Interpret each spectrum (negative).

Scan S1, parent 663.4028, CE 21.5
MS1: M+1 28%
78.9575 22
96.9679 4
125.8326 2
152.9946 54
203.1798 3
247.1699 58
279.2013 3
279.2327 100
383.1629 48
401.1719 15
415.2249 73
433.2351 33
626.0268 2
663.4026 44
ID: Level 3: PA 16:4_18:2 | C37H61O8P | [M-H]-. Eluted at 9.6 min.
Annotated peaks: 247.1699 C16H23O2-; 279.2327 C18H31O2-; 383.1629 C19H28O6P-; 415.2249 C21H36O6P-; 433.2351 C21H38O7P-; 663.4026 precursor

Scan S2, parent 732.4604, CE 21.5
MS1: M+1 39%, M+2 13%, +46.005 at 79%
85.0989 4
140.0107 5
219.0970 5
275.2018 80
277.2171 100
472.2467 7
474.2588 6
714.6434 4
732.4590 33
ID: [M-H]- of PE 18:3_18:4, C41H68NO8P (rule-based lipid annotation). Chain lengths come from the fragments; sn-positions and double-bond positions are open. Eluted at 9.7 min.
Annotated peaks: 140.0107 C2H7NO4P-; 275.2018 C18H27O2-; 277.2171 C18H29O2-; 472.2467 C23H39NO7P-; 732.4590 precursor

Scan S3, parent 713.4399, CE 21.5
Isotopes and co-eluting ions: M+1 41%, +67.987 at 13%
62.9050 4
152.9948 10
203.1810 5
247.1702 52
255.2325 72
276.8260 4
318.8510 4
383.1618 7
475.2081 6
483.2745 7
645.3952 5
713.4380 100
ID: Level 3: PG 16:0_16:4 | C38H67O10P | [M-H]-. Chain lengths come from the fragments; sn-positions and double-bond positions are open. Eluted at 9.8 min.
Annotated peaks: 152.9948 C3H6O5P-; 203.1810 C15H23-; 247.1702 C16H23O2-; 255.2325 C16H31O2-; 383.1618 C19H28O6P-; 713.4380 precursor

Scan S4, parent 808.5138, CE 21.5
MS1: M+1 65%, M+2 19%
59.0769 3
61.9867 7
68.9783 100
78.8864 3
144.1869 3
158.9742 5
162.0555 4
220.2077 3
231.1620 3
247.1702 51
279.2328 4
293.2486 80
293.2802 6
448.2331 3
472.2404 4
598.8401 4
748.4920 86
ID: phosphatidylcholine; PC 16:4_19:2; C43H74NO8P; [M+HCOO]-. Eluted at 10.0 min.
Annotated peaks: 247.1702 C16H23O2-; 279.2328 C18H31O2-; 293.2486 C19H33O2-; 748.4920 C42H71NO8P- (loss of C2H4O2)

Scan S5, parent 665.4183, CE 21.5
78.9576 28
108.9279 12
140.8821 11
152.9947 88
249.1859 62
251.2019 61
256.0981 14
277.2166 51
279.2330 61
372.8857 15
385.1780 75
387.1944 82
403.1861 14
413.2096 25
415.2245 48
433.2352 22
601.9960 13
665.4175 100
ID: phosphatidic acid; PA 34:5; C37H63O8P; [M-H]-. Eluted at 10.1 min.
Annotated peaks: 249.1859 C16H25O2-; 251.2019 C16H27O2-; 277.2166 C18H29O2-; 279.2330 C18H31O2-; 385.1780 C19H30O6P-; 387.1944 C19H32O6P-; 413.2096 C21H34O6P-; 415.2245 C21H36O6P-; 433.2352 C21H38O7P-; 665.4175 precursor

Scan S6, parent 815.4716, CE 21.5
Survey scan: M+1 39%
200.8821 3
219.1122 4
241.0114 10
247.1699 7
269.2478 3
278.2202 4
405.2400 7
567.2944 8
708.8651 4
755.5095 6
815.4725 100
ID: Head-group and chain ions give phosphatidylinositol: PI 16:4_17:0, C42H73O13P, [M-H]-. Eluted at 10.2 min.
Annotated peaks: 241.0114 C6H10O8P-; 247.1699 C16H23O2-; 269.2478 C17H33O2-; 405.2400 C20H38O6P-; 567.2944 C26H48O11P-; 815.4725 precursor

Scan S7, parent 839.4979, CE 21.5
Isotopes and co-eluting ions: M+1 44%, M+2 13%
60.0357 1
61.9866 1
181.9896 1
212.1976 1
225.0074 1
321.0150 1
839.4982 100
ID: Fragments are those of a sulfoquinovosyldiacylglycerol. Mass fits SQDG 36:5, C45H76O12S, as [M-H]-. Eluted at 10.2 min.
Annotated peaks: 225.0074 C6H9O7S-; 839.4982 precursor

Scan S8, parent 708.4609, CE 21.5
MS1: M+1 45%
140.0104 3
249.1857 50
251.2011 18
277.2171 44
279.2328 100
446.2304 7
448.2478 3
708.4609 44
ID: [M-H]- of PE 34:5, C39H68NO8P (rule-based lipid annotation). Sum composition; the individual chains are not resolved. Eluted at 10.3 min.
Annotated peaks: 249.1857 C16H25O2-; 251.2011 C16H27O2-; 277.2171 C18H29O2-; 279.2328 C18H31O2-; 446.2304 C21H37NO7P-; 708.4609 precursor

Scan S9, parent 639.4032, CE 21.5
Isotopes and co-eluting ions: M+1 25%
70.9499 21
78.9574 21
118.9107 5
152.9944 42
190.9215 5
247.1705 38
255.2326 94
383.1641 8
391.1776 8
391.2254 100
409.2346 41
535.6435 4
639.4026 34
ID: Level 3: PA 16:0_16:4 | C35H61O8P | [M-H]-. Double-bond positions are not determined. Eluted at 10.6 min.
Annotated peaks: 247.1705 C16H23O2-; 255.2326 C16H31O2-; 391.2254 C19H36O6P-; 639.4026 precursor

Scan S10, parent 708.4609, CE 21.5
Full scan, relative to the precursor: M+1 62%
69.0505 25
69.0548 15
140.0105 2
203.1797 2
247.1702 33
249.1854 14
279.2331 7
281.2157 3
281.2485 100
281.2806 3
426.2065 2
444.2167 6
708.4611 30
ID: PE 16:4_18:1, C39H68NO8P, [M-H]-; phosphatidylethanolamine by its class-specific fragments. Double-bond positions are not determined. Eluted at 10.9 min.
Annotated peaks: 247.1702 C16H23O2-; 249.1854 C16H25O2-; 279.2331 C18H31O2-; 281.2485 C18H33O2-; 444.2167 C21H35NO7P-; 708.4611 precursor

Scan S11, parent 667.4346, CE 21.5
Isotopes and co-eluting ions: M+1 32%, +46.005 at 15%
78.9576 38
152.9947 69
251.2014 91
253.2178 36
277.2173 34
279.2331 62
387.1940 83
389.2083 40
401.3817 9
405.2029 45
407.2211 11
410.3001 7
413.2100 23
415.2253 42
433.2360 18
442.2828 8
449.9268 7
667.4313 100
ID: Lipid: PA 34:4 (C37H65O8P, [M-H]-). Only the total of carbons and double bonds is known. Eluted at 11.1 min.
Annotated peaks: 251.2014 C16H27O2-; 253.2178 C16H29O2-; 277.2173 C18H29O2-; 279.2331 C18H31O2-; 387.1940 C19H32O6P-; 407.2211 C19H36O7P-; 413.2100 C21H34O6P-; 415.2253 C21H36O6P-; 433.2360 C21H38O7P-; 667.4313 precursor

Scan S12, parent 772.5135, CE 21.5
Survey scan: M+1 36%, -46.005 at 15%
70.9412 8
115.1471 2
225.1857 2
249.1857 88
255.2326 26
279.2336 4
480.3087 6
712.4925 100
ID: Head-group and chain ions give phosphatidylcholine: PC 16:0_16:3, C40H74NO8P, [M+HCOO]-. Double-bond positions are not determined. Eluted at 11.1 min.
Annotated peaks: 249.1857 C16H25O2-; 255.2326 C16H31O2-; 279.2336 C18H31O2-; 480.3087 C23H47NO7P-; 712.4925 C39H71NO8P- (loss of C2H4O2)

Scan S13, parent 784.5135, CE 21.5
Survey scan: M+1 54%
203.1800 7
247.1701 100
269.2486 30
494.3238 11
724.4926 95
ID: phosphatidylcholine; PC 16:4_17:0; C41H74NO8P; [M+HCOO]-. Eluted at 11.2 min.
Annotated peaks: 203.1800 C15H23-; 247.1701 C16H23O2-; 269.2486 C17H33O2-; 494.3238 C24H49NO7P-; 724.4926 C40H71NO8P- (loss of C2H4O2)

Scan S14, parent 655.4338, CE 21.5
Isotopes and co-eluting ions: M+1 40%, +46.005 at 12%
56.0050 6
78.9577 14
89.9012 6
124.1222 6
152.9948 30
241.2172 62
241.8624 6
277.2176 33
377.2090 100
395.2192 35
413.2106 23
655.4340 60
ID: Level 3: PA 15:0_18:3 | C36H65O8P | [M-H]-. Eluted at 11.4 min.
Annotated peaks: 152.9948 C3H6O5P-; 241.2172 C15H29O2-; 277.2176 C18H29O2-; 377.2090 C18H34O6P-; 395.2192 C18H36O7P-; 413.2106 C21H34O6P-; 655.4340 precursor

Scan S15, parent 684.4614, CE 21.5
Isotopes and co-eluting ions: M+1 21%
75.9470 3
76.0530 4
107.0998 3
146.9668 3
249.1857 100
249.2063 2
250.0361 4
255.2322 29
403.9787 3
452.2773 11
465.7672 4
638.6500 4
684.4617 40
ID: Likely formula C37H68NO8P ([M-H]-, ion C37H67NO8P-). Class: Glycerophospholipids. Eluted at 11.5 min.
Annotated peaks: 249.1857 C16H25O2-; 255.2322 C16H31O2-; 452.2773 C21H43NO7P-; 684.4617 precursor

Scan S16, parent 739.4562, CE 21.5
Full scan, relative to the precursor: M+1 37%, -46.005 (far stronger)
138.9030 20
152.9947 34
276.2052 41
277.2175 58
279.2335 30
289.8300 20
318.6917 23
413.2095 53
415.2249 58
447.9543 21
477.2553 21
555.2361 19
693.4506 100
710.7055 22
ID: Composition C40H68O10P-; not identified further. Class: Glycerophospholipids. Eluted at 11.6 min.
Annotated peaks: 277.2175 C18H29O2-; 279.2335 C18H31O2-; 413.2095 C21H34O6P-; 415.2249 C21H36O6P-; 555.2361 C27H40O10P- (loss of C13H28); 693.4506 C39H66O8P- (loss of CH2O2)

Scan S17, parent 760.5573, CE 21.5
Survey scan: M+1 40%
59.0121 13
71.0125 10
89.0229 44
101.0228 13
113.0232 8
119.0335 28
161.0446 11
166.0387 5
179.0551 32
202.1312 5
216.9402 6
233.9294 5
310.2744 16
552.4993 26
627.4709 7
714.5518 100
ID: Composition C41H78NO11-; not identified further. Eluted at 11.7 min.
Annotated peaks: 161.0446 C6H9O5-; 179.0551 C6H11O6-; 310.2744 C19H36NO2-; 552.4993 C34H66NO4-; 714.5518 C40H76NO9- (loss of CH2O2)

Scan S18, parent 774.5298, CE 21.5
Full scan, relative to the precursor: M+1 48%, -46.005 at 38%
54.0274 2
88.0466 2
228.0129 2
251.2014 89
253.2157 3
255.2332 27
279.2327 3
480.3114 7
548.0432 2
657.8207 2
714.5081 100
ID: Level 3: PC 16:0_16:2 | C40H76NO8P | [M+HCOO]-. Chain lengths come from the fragments; sn-positions and double-bond positions are open. Eluted at 12.3 min.
Annotated peaks: 251.2014 C16H27O2-; 255.2332 C16H31O2-; 714.5081 C39H73NO8P- (loss of C2H4O2)

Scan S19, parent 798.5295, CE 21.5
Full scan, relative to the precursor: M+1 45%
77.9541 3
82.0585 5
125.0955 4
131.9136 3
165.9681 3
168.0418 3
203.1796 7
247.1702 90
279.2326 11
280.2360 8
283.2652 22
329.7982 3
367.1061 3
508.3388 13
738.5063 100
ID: Lipid: PC 16:4_18:0 (C42H76NO8P, [M+HCOO]-). Double-bond positions are not determined. Eluted at 12.5 min.
Annotated peaks: 203.1796 C15H23-; 247.1702 C16H23O2-; 279.2326 C18H31O2-; 508.3388 C29H48O7-•; 738.5063 C41H73NO8P- (loss of C2H4O2)

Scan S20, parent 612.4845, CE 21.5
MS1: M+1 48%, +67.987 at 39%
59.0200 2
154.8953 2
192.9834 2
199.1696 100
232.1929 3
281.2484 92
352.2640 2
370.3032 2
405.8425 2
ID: Best ion formula, uncertain: C35H66NO7-. Eluted at 12.5 min.
Annotated peaks: 199.1696 C12H23O2-; 281.2484 C18H33O2-

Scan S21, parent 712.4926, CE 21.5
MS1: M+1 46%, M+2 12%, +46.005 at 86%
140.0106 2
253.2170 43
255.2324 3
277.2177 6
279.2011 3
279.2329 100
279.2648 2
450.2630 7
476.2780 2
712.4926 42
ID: Fragments are those of a phosphatidylethanolamine. Mass fits PE 16:1_18:2, C39H72NO8P, as [M-H]-. Eluted at 12.7 min.
Annotated peaks: 253.2170 C16H29O2-; 277.2177 C18H29O2-; 279.2329 C18H31O2-; 450.2630 C21H41NO7P-; 712.4926 precursor

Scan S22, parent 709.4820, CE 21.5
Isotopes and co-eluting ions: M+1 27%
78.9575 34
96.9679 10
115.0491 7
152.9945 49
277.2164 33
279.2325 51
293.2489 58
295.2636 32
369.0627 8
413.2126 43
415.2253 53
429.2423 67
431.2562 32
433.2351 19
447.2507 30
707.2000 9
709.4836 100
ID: Fragments are those of a phosphatidic acid. Mass fits PA 37:4, C40H71O8P, as [M-H]-. Eluted at 13.7 min.
Annotated peaks: 277.2164 C18H29O2-; 279.2325 C18H31O2-; 293.2489 C19H33O2-; 295.2636 C19H35O2-; 415.2253 C21H36O6P-; 431.2562 C22H40O6P-; 433.2351 C21H38O7P-; 447.2507 C22H40O7P-; 709.4836 precursor

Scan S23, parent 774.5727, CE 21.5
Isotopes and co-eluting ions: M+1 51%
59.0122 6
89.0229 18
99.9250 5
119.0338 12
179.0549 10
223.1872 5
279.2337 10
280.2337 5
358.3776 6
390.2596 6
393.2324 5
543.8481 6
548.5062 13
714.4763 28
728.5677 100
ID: Composition C42H80NO11-; not identified further. Eluted at 13.9 min.
Annotated peaks: 279.2337 C18H31O2-; 728.5677 C41H78NO9- (loss of CH2O2)

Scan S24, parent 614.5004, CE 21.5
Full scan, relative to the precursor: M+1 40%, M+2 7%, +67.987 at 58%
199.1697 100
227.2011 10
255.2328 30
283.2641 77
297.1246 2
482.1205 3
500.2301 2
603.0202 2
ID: Best ion formula, uncertain: C35H68NO7-. Eluted at 14.4 min.
Annotated peaks: 199.1697 C12H23O2-; 227.2011 C14H27O2-; 255.2328 C16H31O2-; 283.2641 C18H35O2-

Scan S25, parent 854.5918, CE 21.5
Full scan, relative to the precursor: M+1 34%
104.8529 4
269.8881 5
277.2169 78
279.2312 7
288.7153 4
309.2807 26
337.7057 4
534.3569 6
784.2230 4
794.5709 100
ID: Head-group and chain ions give phosphatidylcholine: PC 18:3_20:1, C46H84NO8P, [M+HCOO]-. Eluted at 14.9 min.
Annotated peaks: 277.2169 C18H29O2-; 309.2807 C20H37O2-; 534.3569 C27H53NO7P-; 794.5709 C45H81NO8P- (loss of C2H4O2)

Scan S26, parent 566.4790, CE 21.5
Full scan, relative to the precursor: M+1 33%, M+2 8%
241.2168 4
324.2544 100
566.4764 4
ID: Composition C34H64NO5-; not identified further. Class: Carboxylic acids and derivatives. Eluted at 15.0 min.
Annotated peaks: 324.2544 C19H34NO3-; 566.4764 precursor

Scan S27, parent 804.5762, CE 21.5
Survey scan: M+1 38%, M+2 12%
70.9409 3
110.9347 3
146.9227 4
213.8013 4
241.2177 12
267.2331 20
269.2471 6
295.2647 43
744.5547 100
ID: Fragments are those of a phosphatidylcholine. Mass fits PC 34:1, C42H82NO8P, as [M+HCOO]-. Only the total of carbons and double bonds is known. Eluted at 15.0 min.
Annotated peaks: 241.2177 C15H29O2-; 267.2331 C17H31O2-; 295.2647 C19H35O2-; 744.5547 C41H79NO8P- (loss of C2H4O2)

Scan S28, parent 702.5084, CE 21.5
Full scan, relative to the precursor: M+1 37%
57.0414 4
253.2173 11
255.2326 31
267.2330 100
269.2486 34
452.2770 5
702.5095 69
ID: Likely formula C38H74NO8P ([M-H]-, ion C38H73NO8P-). Class: Glycerophospholipids. Eluted at 15.3 min.
Annotated peaks: 253.2173 C16H29O2-; 255.2326 C16H31O2-; 267.2330 C17H31O2-; 269.2486 C17H33O2-; 452.2770 C21H43NO7P-; 702.5095 precursor

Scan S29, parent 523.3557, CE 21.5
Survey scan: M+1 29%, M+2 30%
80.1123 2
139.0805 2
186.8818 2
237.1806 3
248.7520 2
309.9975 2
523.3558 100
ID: No annotation. Eluted at 15.6 min.

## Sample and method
Organism or sample type: Solanum lycopersicum
Mass spectrometer: Thermo Q Exactive Plus Orbitrap
This injection: extract: isopropanol/chloroform/methanol lipid extraction; material: roots; treatment: hypoxia (48 h waterlogging); method: C30 reversed phase, negative mode; strain: Moneymaker; chromatography: Reversed phase; Thermo Accucore C30 (150 x 2.1mm,2.6um)
Title: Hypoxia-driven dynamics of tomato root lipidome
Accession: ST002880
